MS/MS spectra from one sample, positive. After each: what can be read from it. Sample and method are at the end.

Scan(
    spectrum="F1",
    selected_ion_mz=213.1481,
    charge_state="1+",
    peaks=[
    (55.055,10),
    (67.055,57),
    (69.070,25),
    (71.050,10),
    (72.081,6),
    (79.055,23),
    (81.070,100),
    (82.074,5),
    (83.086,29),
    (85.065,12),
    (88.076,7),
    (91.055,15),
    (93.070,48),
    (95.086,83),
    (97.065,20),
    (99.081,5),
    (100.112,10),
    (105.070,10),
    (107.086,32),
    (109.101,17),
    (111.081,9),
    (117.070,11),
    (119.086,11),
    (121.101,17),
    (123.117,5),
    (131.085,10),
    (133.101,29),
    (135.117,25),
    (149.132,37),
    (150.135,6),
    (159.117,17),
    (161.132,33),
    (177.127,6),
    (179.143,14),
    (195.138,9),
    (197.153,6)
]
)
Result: Ion formula C12H21O3+; adduct and structure open. (p = 1.00). RT 231 s.
Candidates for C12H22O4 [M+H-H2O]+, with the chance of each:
0.13 Dodecanedioic acid, O=C(O)CCCCCCCCCCC(=O)O
0.87 other
Annotated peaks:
m/z 195.138 C12H19O2+ (H2O lost)
m/z 177.127 C12H17O+ (2 H2O lost)
m/z 159.117 C12H15+ (3 H2O lost)
m/z 149.132 C11H17+ (CH2O2 + H2O lost)
m/z 135.117 C10H15+ (C2H6O3 lost)
m/z 133.101 C10H13+ (C2H8O3 lost)
m/z 131.085 C10H11+ (C2H10O3 lost)
m/z 123.117 C9H15+ (C3H6O3 lost)
m/z 121.101 C9H13+ (C3H8O3 lost)
m/z 119.086 C9H11+ (C3H10O3 lost)
m/z 117.070 C9H9+ (C3H12O3 lost)
m/z 111.081 C7H11O+
m/z 109.101 C8H13+
m/z 107.086 C8H11+
m/z 105.070 C8H9+
m/z 99.081 C6H11O+
m/z 97.065 C6H9O+
m/z 95.086 C7H11+
m/z 93.070 C7H9+
m/z 91.055 C7H7+
m/z 85.065 C5H9O+
m/z 83.086 C6H11+
m/z 81.070 C6H9+
m/z 79.055 C6H7+
m/z 71.050 C4H7O+
m/z 69.070 C5H9+
m/z 67.055 C5H7+
m/z 55.055 C4H7+

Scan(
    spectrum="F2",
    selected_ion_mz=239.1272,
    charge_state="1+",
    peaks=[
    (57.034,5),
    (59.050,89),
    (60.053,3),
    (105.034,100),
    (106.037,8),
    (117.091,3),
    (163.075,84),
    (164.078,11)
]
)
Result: Likely formula C13H18O4 ([M+H]+, ion C13H19O4+). (p = 0.99). RT 234 s.
Candidates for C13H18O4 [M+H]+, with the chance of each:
0.05 1-(1-hydroxypropan-2-yloxy)propan-2-yl benzoate, CC(CO)OCC(C)OC(=O)c1ccccc1
0.04 3-(3-hydroxypropoxy)propyl benzoate, O=C(OCCCOCCCO)c1ccccc1
0.03 1-(2-hydroxypropoxy)propan-2-yl benzoate, CC(O)COCC(C)OC(=O)c1ccccc1
0.88 other
Annotated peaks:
m/z 163.075 C10H11O2+ (C3H8O2 lost)
m/z 105.034 C7H5O+
m/z 59.050 C3H7O+
m/z 57.034 C3H5O+

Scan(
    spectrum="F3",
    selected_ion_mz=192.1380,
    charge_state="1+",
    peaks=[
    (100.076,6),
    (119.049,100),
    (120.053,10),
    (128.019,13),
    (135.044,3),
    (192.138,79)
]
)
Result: Ion formula C12H18NO+; adduct and structure open. (p = 1.00). RT 239 s.
Annotated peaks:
m/z 192.138 precursor
m/z 119.049 C8H7O+ (C4H11N lost)
m/z 100.076 C5H10NO+ (C7H8 lost)

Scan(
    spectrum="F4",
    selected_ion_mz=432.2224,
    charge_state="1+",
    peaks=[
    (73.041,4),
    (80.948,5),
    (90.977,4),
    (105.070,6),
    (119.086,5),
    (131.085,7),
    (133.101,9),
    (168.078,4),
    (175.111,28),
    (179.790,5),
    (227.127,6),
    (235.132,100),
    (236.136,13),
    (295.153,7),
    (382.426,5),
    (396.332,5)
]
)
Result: Likely formula C20H30O9 ([M+NH4]+, ion C20H34NO9+). Class: Carboxylic acids and derivatives. (p = 0.95). RT 241 s.
Annotated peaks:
m/z 295.153 C16H23O5+
m/z 235.132 C14H19O3+
m/z 227.127 C12H19O4+
m/z 175.111 C12H15O+
m/z 133.101 C10H13+
m/z 131.085 C10H11+
m/z 119.086 C9H11+
m/z 105.070 C8H9+

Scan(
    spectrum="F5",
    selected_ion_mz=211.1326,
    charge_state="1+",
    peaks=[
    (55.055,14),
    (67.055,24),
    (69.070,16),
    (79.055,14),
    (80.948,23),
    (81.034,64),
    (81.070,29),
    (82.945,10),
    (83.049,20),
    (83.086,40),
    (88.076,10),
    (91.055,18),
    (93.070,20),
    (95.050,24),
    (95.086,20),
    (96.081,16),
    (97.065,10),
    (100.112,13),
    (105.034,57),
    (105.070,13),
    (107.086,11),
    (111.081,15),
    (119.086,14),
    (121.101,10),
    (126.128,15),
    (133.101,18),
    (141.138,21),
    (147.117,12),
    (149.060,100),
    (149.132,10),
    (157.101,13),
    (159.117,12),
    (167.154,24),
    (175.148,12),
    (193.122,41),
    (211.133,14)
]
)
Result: Ion formula C12H19O3+; adduct and structure open. (p = 1.00). RT 245 s.
Annotated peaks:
m/z 211.133 precursor
m/z 193.122 C12H17O2+ (H2O lost)
m/z 157.101 C12H13+ (3 H2O lost)
m/z 149.132 C11H17+ (CH2O3 lost)
m/z 149.060 C9H9O2+ (C3H10O lost)
m/z 147.117 C11H15+ (CH2O2 + H2O lost)
m/z 133.101 C10H13+ (C2H6O3 lost)
m/z 121.101 C9H13+ (C3H6O3 lost)
m/z 119.086 C9H11+ (C3H8O3 lost)
m/z 111.081 C7H11O+
m/z 107.086 C8H11+
m/z 105.070 C8H9+
m/z 105.034 C7H5O+
m/z 97.065 C6H9O+
m/z 95.086 C7H11+
m/z 95.050 C6H7O+
m/z 93.070 C7H9+
m/z 91.055 C7H7+
m/z 83.086 C6H11+
m/z 83.049 C5H7O+
m/z 81.070 C6H9+
m/z 81.034 C5H5O+
m/z 79.055 C6H7+
m/z 69.070 C5H9+
m/z 67.055 C5H7+
m/z 55.055 C4H7+

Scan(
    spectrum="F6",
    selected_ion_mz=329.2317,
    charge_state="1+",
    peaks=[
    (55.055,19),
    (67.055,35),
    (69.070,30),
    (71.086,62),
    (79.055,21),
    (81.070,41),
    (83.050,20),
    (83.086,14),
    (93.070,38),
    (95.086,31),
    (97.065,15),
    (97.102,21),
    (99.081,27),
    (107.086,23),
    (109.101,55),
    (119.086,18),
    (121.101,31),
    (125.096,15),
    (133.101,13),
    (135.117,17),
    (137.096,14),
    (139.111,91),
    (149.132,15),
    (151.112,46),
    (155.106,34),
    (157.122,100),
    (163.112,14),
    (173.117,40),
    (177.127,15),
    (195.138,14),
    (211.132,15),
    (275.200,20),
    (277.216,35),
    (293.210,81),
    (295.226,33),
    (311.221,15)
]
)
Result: Likely formula C18H32O5 ([M+H]+, ion C18H33O5+). (p = 0.82). RT 246 s.
Annotated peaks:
m/z 293.210 C18H29O3+ (2 H2O lost)
m/z 275.200 C18H27O2+ (3 H2O lost)
m/z 211.132 C12H19O3+
m/z 195.138 C12H19O2+
m/z 177.127 C12H17O+
m/z 173.117 C9H17O3+
m/z 163.112 C11H15O+
m/z 157.122 C9H17O2+
m/z 155.106 C9H15O2+
m/z 151.112 C10H15O+
m/z 149.132 C11H17+
m/z 139.111 C9H15O+
m/z 137.096 C9H13O+
m/z 135.117 C10H15+
m/z 133.101 C10H13+
m/z 125.096 C8H13O+
m/z 121.101 C9H13+
m/z 119.086 C9H11+
m/z 109.101 C8H13+
m/z 107.086 C8H11+
m/z 99.081 C6H11O+
m/z 97.102 C7H13+
m/z 97.065 C6H9O+
m/z 95.086 C7H11+
m/z 93.070 C7H9+
m/z 83.086 C6H11+
m/z 83.050 C5H7O+
m/z 81.070 C6H9+
m/z 79.055 C6H7+
m/z 71.086 C5H11+
m/z 69.070 C5H9+
m/z 67.055 C5H7+
m/z 55.055 C4H7+

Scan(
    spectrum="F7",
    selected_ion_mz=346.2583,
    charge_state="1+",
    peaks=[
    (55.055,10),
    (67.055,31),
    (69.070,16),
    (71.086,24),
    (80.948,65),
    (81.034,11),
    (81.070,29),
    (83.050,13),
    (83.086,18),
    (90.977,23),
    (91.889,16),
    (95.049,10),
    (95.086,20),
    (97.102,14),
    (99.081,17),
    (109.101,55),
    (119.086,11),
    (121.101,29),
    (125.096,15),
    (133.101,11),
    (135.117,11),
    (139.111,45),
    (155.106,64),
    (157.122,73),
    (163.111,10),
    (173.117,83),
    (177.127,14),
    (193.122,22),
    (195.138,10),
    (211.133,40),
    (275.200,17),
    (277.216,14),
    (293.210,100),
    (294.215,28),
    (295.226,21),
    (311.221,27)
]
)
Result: Likely formula C18H32O5 ([M+NH4]+, ion C18H36NO5+). (p = 0.95). RT 246 s.
Annotated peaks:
m/z 311.221 C18H31O4+ (H2O + NH3 lost)
m/z 293.210 C18H29O3+ (2 H2O + NH3 lost)
m/z 275.200 C18H27O2+ (H9NO3 lost)
m/z 177.127 C12H17O+
m/z 173.117 C9H17O3+
m/z 163.111 C11H15O+
m/z 157.122 C9H17O2+
m/z 155.106 C9H15O2+
m/z 139.111 C9H15O+
m/z 135.117 C10H15+
m/z 133.101 C10H13+
m/z 125.096 C8H13O+
m/z 121.101 C9H13+
m/z 119.086 C9H11+
m/z 109.101 C8H13+
m/z 99.081 C6H11O+
m/z 97.102 C7H13+
m/z 95.086 C7H11+
m/z 95.049 C6H7O+
m/z 83.086 C6H11+
m/z 83.050 C5H7O+
m/z 81.070 C6H9+
m/z 81.034 C5H5O+
m/z 71.086 C5H11+
m/z 69.070 C5H9+
m/z 67.055 C5H7+
m/z 55.055 C4H7+

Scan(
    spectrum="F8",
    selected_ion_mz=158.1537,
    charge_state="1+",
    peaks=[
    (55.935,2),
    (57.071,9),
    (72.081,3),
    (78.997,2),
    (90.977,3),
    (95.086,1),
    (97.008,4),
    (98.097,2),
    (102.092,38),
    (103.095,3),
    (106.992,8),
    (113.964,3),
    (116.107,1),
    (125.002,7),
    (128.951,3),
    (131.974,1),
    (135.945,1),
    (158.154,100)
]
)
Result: Ion formula C9H20NO+; adduct and structure open. (p = 1.00). RT 247 s.
Annotated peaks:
m/z 158.154 precursor
m/z 102.092 C5H12NO+ (C4H8 lost)
m/z 98.097 C6H12N+ (C3H8O lost)
m/z 72.081 C4H10N+ (C5H10O lost)
m/z 57.071 C4H9+

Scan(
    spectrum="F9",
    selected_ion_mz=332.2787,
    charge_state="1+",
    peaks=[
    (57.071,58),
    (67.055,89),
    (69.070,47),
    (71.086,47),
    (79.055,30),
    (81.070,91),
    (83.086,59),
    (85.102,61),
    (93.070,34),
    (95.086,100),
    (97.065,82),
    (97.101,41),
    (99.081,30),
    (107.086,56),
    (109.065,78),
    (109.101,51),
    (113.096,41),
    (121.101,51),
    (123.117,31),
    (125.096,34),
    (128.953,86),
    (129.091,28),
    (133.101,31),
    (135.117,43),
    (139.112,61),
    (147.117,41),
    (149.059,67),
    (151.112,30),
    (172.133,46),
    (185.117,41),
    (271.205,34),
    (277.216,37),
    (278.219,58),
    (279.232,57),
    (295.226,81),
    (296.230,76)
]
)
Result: Ion formula C18H38NO4+; adduct and structure open. (p = 0.97). RT 247 s.
Annotated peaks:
m/z 279.232 C18H31O2+ (2 H2O + NH3 lost)
m/z 172.133 C9H18NO2+
m/z 151.112 C10H15O+
m/z 147.117 C11H15+
m/z 139.112 C9H15O+
m/z 135.117 C10H15+
m/z 133.101 C10H13+
m/z 129.091 C7H13O2+
m/z 125.096 C8H13O+
m/z 123.117 C9H15+
m/z 121.101 C9H13+
m/z 113.096 C7H13O+
m/z 109.101 C8H13+
m/z 109.065 C7H9O+
m/z 107.086 C8H11+
m/z 99.081 C6H11O+
m/z 97.101 C7H13+
m/z 97.065 C6H9O+
m/z 95.086 C7H11+
m/z 93.070 C7H9+
m/z 85.102 C6H13+
m/z 83.086 C6H11+
m/z 81.070 C6H9+
m/z 79.055 C6H7+
m/z 71.086 C5H11+
m/z 69.070 C5H9+
m/z 67.055 C5H7+
m/z 57.071 C4H9+

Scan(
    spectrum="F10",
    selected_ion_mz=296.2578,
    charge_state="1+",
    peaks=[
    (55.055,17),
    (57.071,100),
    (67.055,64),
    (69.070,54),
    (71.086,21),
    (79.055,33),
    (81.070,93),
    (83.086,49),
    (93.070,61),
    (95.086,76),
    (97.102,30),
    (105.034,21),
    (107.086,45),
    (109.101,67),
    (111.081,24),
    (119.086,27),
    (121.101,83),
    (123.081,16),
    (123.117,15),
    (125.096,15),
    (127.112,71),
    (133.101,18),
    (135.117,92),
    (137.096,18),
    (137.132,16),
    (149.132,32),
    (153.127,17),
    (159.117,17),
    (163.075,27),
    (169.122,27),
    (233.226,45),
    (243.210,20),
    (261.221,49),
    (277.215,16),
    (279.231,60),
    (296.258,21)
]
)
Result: Ion formula C18H34NO2+; adduct and structure open. (p = 1.00). RT 249 s.
Annotated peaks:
m/z 296.258 precursor
m/z 279.231 C18H31O2+ (NH3 lost)
m/z 261.221 C18H29O+ (H2O + NH3 lost)
m/z 243.210 C18H27+ (2 H2O + NH3 lost)
m/z 233.226 C17H29+ (CH5NO2 lost)
m/z 169.122 C10H17O2+
m/z 159.117 C12H15+
m/z 153.127 C10H17O+
m/z 149.132 C11H17+
m/z 137.132 C10H17+
m/z 137.096 C9H13O+
m/z 135.117 C10H15+
m/z 133.101 C10H13+
m/z 127.112 C8H15O+
m/z 125.096 C8H13O+
m/z 123.117 C9H15+
m/z 123.081 C8H11O+
m/z 121.101 C9H13+
m/z 119.086 C9H11+
m/z 111.081 C7H11O+
m/z 109.101 C8H13+
m/z 107.086 C8H11+
m/z 105.034 C7H5O+
m/z 97.102 C7H13+
m/z 95.086 C7H11+
m/z 93.070 C7H9+
m/z 83.086 C6H11+
m/z 81.070 C6H9+
m/z 79.055 C6H7+
m/z 71.086 C5H11+
m/z 69.070 C5H9+
m/z 67.055 C5H7+
m/z 57.071 C4H9+
m/z 55.055 C4H7+

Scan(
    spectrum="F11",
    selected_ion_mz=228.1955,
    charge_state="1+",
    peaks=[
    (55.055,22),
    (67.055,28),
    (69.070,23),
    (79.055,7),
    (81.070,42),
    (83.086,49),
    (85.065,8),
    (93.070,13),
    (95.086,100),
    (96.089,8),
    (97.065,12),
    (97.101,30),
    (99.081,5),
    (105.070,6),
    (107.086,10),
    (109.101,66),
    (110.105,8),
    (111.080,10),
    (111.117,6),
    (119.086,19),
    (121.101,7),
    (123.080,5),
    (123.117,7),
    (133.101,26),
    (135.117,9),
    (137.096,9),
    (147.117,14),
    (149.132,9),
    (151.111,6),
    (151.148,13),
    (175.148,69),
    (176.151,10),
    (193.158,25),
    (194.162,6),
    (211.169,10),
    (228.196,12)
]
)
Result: Ion formula C13H26NO2+; adduct and structure open. (p = 1.00). RT 252 s.
Annotated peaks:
m/z 228.196 precursor
m/z 211.169 C13H23O2+ (NH3 lost)
m/z 193.158 C13H21O+ (H2O + NH3 lost)
m/z 175.148 C13H19+ (2 H2O + NH3 lost)
m/z 151.148 C11H19+ (C2H7NO2 lost)
m/z 151.111 C10H15O+ (C3H11NO lost)
m/z 149.132 C11H17+ (C2H9NO2 lost)
m/z 147.117 C11H15+ (C2H11NO2 lost)
m/z 135.117 C10H15+ (C3H11NO2 lost)
m/z 133.101 C10H13+ (C3H13NO2 lost)
m/z 123.117 C9H15+
m/z 123.080 C8H11O+
m/z 121.101 C9H13+
m/z 119.086 C9H11+
m/z 111.117 C8H15+
m/z 111.080 C7H11O+
m/z 109.101 C8H13+
m/z 107.086 C8H11+
m/z 105.070 C8H9+
m/z 99.081 C6H11O+
m/z 97.101 C7H13+
m/z 97.065 C6H9O+
m/z 95.086 C7H11+
m/z 93.070 C7H9+
m/z 85.065 C5H9O+
m/z 83.086 C6H11+
m/z 81.070 C6H9+
m/z 79.055 C6H7+
m/z 69.070 C5H9+
m/z 67.055 C5H7+
m/z 55.055 C4H7+

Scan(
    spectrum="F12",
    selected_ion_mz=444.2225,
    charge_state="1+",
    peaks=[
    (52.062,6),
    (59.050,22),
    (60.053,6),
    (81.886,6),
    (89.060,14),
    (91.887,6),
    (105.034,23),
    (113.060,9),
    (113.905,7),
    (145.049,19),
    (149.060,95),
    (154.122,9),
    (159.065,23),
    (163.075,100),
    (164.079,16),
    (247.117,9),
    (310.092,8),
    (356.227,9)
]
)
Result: Likely formula C21H30O9 ([M+NH4]+, ion C21H34NO9+). Class: Benzene and substituted derivatives. (p = 0.94). RT 253 s.
Annotated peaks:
m/z 247.117 C11H19O6+
m/z 163.075 C10H11O2+
m/z 159.065 C7H11O4+
m/z 154.122 C9H16NO+
m/z 149.060 C9H9O2+
m/z 145.049 C6H9O4+
m/z 113.060 C6H9O2+
m/z 105.034 C7H5O+
m/z 89.060 C4H9O2+
m/z 59.050 C3H7O+

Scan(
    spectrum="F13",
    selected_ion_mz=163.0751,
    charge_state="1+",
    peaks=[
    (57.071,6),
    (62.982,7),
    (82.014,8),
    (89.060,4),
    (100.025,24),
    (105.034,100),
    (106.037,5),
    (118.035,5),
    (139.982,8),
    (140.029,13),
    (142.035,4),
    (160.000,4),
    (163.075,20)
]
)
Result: Ion formula C10H11O2+; adduct and structure open. (p = 0.94). RT 253 s.
Candidates, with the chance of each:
0.05 3-hydroxypropyl benzoate, O=C(OCCCO)c1ccccc1 as [M+H-H2O]+
0.05 Benzoylacetone, CC(=O)CC(=O)c1ccccc1 as [M+H]+
0.04 Allyl benzoate, C=CCOC(=O)c1ccccc1 as [M+H]+
0.86 other
Annotated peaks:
m/z 163.075 precursor
m/z 105.034 C7H5O+ (C3H6O lost)

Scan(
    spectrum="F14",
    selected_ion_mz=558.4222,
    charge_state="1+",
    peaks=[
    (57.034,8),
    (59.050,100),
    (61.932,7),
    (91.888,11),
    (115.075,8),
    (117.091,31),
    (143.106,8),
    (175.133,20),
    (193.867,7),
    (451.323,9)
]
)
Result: Best structure, with high confidence: PPG (9), CC(O)COC(C)COC(C)COC(C)COC(C)COC(C)COC(C)COC(C)COC(C)CO (C27H56O10, [M+NH4]+). (p = 0.95). RT 254 s.
Candidates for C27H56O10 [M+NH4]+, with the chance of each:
0.95 PPG (9), CC(O)COC(C)COC(C)COC(C)COC(C)COC(C)COC(C)COC(C)COC(C)CO
0.05 other
Annotated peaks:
m/z 175.133 C9H19O3+
m/z 143.106 C8H15O2+
m/z 117.091 C6H13O2+
m/z 115.075 C6H11O2+
m/z 59.050 C3H7O+
m/z 57.034 C3H5O+

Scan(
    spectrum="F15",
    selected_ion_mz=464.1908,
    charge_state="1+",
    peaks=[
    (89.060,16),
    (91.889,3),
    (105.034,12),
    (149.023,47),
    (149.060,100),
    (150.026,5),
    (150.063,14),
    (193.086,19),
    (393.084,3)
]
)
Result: Likely formula C23H26O9 ([M+NH4]+, ion C23H30NO9+). (p = 0.99). RT 257 s.
Candidates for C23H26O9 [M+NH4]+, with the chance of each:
0.23 O=C(OCCOCCOC(=O)c1ccccc1C(=O)OCCOCCO)c1ccccc1 (in silico)
0.77 other
Annotated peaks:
m/z 193.086 C11H13O3+
m/z 149.060 C9H9O2+
m/z 149.023 C8H5O3+
m/z 105.034 C7H5O+
m/z 89.060 C4H9O2+

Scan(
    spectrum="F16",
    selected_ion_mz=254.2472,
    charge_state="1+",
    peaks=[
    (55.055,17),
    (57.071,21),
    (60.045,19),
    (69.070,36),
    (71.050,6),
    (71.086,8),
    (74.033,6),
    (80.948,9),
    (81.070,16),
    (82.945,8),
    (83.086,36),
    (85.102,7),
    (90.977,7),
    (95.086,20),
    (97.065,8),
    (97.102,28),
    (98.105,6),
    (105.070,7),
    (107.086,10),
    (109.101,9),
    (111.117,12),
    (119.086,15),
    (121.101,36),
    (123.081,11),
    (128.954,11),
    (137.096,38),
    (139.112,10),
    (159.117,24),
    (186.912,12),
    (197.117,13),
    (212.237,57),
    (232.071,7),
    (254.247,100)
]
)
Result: Ion formula C16H32NO+; adduct and structure open. (p = 0.99). RT 265 s.
Annotated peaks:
m/z 254.247 precursor
m/z 212.237 C14H30N+ (C2H2O lost)
m/z 139.112 C9H15O+
m/z 137.096 C9H13O+
m/z 123.081 C8H11O+
m/z 121.101 C9H13+
m/z 119.086 C9H11+
m/z 111.117 C8H15+
m/z 109.101 C8H13+
m/z 107.086 C8H11+
m/z 105.070 C8H9+
m/z 97.102 C7H13+
m/z 97.065 C6H9O+
m/z 95.086 C7H11+
m/z 85.102 C6H13+
m/z 83.086 C6H11+
m/z 81.070 C6H9+
m/z 71.086 C5H11+
m/z 71.050 C4H7O+
m/z 69.070 C5H9+
m/z 60.045 C2H6NO+
m/z 57.071 C4H9+
m/z 55.055 C4H7+

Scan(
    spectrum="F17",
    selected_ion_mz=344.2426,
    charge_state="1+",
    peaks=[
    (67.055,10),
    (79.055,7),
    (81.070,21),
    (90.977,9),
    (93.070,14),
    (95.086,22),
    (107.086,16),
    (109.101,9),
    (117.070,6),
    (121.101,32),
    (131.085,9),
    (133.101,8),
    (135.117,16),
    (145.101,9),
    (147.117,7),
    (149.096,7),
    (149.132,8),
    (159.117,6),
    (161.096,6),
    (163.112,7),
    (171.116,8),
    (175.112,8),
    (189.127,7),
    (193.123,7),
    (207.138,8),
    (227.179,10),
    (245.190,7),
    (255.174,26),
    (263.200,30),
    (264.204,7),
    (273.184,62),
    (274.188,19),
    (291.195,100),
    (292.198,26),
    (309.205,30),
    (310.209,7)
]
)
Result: Likely formula C18H30O5 ([M+NH4]+, ion C18H34NO5+). (p = 0.98). RT 265 s.
Annotated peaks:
m/z 309.205 C18H29O4+ (H2O + NH3 lost)
m/z 291.195 C18H27O3+ (2 H2O + NH3 lost)
m/z 273.184 C18H25O2+ (H9NO3 lost)
m/z 263.200 C17H27O2+ (CH7NO3 lost)
m/z 255.174 C18H23O+ (H11NO4 lost)
m/z 245.190 C17H25O+ (CH9NO4 lost)
m/z 227.179 C17H23+
m/z 189.127 C13H17O+
m/z 175.112 C12H15O+
m/z 171.116 C13H15+
m/z 163.112 C11H15O+
m/z 161.096 C11H13O+
m/z 159.117 C12H15+
m/z 149.132 C11H17+
m/z 149.096 C10H13O+
m/z 147.117 C11H15+
m/z 145.101 C11H13+
m/z 135.117 C10H15+
m/z 133.101 C10H13+
m/z 131.085 C10H11+
m/z 121.101 C9H13+
m/z 117.070 C9H9+
m/z 109.101 C8H13+
m/z 107.086 C8H11+
m/z 95.086 C7H11+
m/z 93.070 C7H9+
m/z 81.070 C6H9+
m/z 79.055 C6H7+
m/z 67.055 C5H7+

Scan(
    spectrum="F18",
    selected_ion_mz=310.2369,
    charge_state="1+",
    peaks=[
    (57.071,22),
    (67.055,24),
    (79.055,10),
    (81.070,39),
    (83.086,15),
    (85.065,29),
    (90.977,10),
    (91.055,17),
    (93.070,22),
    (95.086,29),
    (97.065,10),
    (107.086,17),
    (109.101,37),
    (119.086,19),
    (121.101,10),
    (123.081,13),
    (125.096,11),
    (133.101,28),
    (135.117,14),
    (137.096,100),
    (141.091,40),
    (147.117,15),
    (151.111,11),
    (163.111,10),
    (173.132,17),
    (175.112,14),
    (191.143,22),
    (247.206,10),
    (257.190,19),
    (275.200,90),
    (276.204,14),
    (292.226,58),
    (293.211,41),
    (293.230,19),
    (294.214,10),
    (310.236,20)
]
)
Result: Ion formula C18H32NO3+; adduct and structure open. (p = 0.99). RT 265 s.
Annotated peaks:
m/z 310.236 precursor
m/z 293.211 C18H29O3+ (NH3 lost)
m/z 292.226 C18H30NO2+ (H2O lost)
m/z 275.200 C18H27O2+ (H2O + NH3 lost)
m/z 257.190 C18H25O+ (2 H2O + NH3 lost)
m/z 247.206 C17H27O+ (CH5NO2 lost)
m/z 191.143 C13H19O+
m/z 163.111 C11H15O+
m/z 151.111 C10H15O+
m/z 147.117 C11H15+
m/z 141.091 C8H13O2+
m/z 137.096 C9H13O+
m/z 135.117 C10H15+
m/z 133.101 C10H13+
m/z 125.096 C8H13O+
m/z 123.081 C8H11O+
m/z 121.101 C9H13+
m/z 119.086 C9H11+
m/z 109.101 C8H13+
m/z 107.086 C8H11+
m/z 97.065 C6H9O+
m/z 95.086 C7H11+
m/z 93.070 C7H9+
m/z 91.055 C7H7+
m/z 85.065 C5H9O+
m/z 83.086 C6H11+
m/z 81.070 C6H9+
m/z 79.055 C6H7+
m/z 67.055 C5H7+
m/z 57.071 C4H9+

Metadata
Source: Homo sapiens
Instrument: Q Exactive
Study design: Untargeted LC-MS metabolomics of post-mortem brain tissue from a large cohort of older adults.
Material: brain tissue
Data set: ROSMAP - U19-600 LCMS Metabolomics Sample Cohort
